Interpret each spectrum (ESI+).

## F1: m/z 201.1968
71.0859(9) <C5H11+ from *CCCCC>
86.0966(100) <C5H12N+ from *CCCCCN>
87.0999(6)
99.0805(8) <C6H11O+ from *C(=O)CCCCC>
103.1231(10) <C5H15N2+ from *NCCCCCN>
126.0916(3)
128.1073(3) <C7H14NO+ from *CNC(=O)CCCCC>
184.1701(43) <C11H22NO+ loss of NH3>
185.1734(5)
201.1967(74) <precursor>
Result: Level 2: C11H24N2O | [M+H]+ | CCCCCC(=O)NCCCCCN No standard was run, so an isomer is possible. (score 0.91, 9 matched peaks). Elutes at 137 s.

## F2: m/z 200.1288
55.0548(17) <C4H7+>
83.0857(36) <C6H11+>
86.0966(75) <C5H12N+>
103.1231(7)
126.0917(100) <C7H12NO+ loss of C3H6O2>
127.0950(8)
128.9510(16)
131.9746(8)
184.1700(29)
200.1287(12) <precursor>
Result: Composition C10H18NO3+; not identified further. (p = 0.97). Elutes at 139 s.

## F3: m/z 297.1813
70.0654(1) <C4H8N+>
80.0496(1) <C5H6N+>
86.0965(1) <C5H12N+>
101.0598(1) <C5H9O2+>
162.0913(1) <C10H12NO+>
180.1022(15) <C10H14NO2+>
181.1057(2)
197.1290(2) <C10H17N2O2+>
279.1705(2) <C15H23N2O3+ loss of H2O>
297.1811(100) <precursor>
Result: Tentative composition C15H25N2O4+. This ion alone may not settle the call. (p = 0.69). Elutes at 142 s.

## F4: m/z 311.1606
55.0547(4) <C4H7+>
83.0493(1) <C5H7O+>
101.0599(5) <C5H9O2+>
111.0555(1) <C5H7N2O+>
112.0394(1) <C5H6NO2+>
193.0977(10) <C10H13N2O2+>
211.1081(12) <C10H15N2O3+>
212.1117(1)
293.1498(5) <C15H21N2O4+ loss of H2O>
311.1604(100) <precursor>
Result: Tentative composition C15H23N2O5+. (p = 0.68). Elutes at 138 s.
Candidates for C15H22N2O5 [M+H]+, with the chance of each: 5-[[3-(4-carboxybutoxy)-2-pyridinyl]amino]pentanoic acid, O=C(O)CCCCNc1ncccc1OCCCCC(=O)O (0.31); O=C(O)CCCCN(CCCCC(=O)O)c1ncccc1O (in silico) (0.03); other (0.66)

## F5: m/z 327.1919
70.0655(34) <C4H8N+>
86.0966(14) <C5H12N+>
116.0708(15) <C5H10NO2+>
133.0862(11) <C6H13O3+>
192.1023(17) <C11H14NO2+>
210.1128(56) <C11H16NO3+>
215.1392(14) <C10H19N2O3+>
229.1547(11) <C11H21N2O3+ loss of C5H6O2>
309.1807(14) <C16H25N2O4+ loss of H2O>
327.1919(100) <precursor>
Result: Likely formula C16H26N2O5 ([M+H]+, ion C16H27N2O5+). (p = 0.97). Elutes at 138 s.

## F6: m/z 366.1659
70.0655(4) <C4H8N+>
72.0811(3)
84.0809(4) <C5H10N+>
86.0966(5) <C5H12N+>
108.0445(6) <C6H6NO+>
120.0447(16) <C7H6NO+>
120.0811(3)
168.0658(16) <C8H10NO3+>
182.0816(100) <C9H12NO3+>
183.0850(4)
Result: Likely formula C17H23N3O6 ([M+H]+, ion C17H24N3O6+). Class: Carboxylic acids and derivatives. (p = 0.92). Elutes at 136 s.

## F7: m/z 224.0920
122.0603(41) <C7H8NO+>
164.0707(100) <C9H10NO2+ loss of C2H4O2>
165.0742(10)
179.1181(4)
182.0816(74) <C9H12NO3+ loss of C2H2O>
183.0657(5) <C9H11O4+ loss of C2H3N>
183.0848(9)
206.0817(7) <C11H12NO3+ loss of H2O>
207.1130(6)
224.0918(7) <precursor>
Result: Likely formula C11H13NO4 ([M+H]+, ion C11H14NO4+). (p = 0.96). Elutes at 142 s.
Candidates for C11H13NO4 [M+H]+, with the chance of each: 3-(3-acetamido-4-hydroxyphenyl)propanoic acid, CC(=O)Nc1cc(CCC(=O)O)ccc1O (0.26); other (0.74)

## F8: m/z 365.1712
70.0655(81) <C4H8N+>
86.0966(100) <C5H12N+>
116.0709(29) <C5H10NO2+>
157.1337(84) <C8H17N2O+>
182.0816(38) <C9H12NO3+>
247.1082(29) <C13H15N2O3+>
274.0628(26)
320.0686(34)
347.1606(63) <C18H23N2O5+ loss of H2O>
365.1708(95) <precursor>
Result: Likely formula C18H24N2O6 ([M+H]+, ion C18H25N2O6+). Class: Carboxylic acids and derivatives. (p = 0.78). Elutes at 139 s.

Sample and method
Sample origin: Homo sapiens
Mass spectrometer: Q Exactive
Study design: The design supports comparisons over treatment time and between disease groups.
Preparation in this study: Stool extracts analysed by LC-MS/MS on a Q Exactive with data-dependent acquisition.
Material: feces
Clinical group: ulcerative colitis
Time: week 14
Dataset: Untargeted Metabolomics Samples UCSD
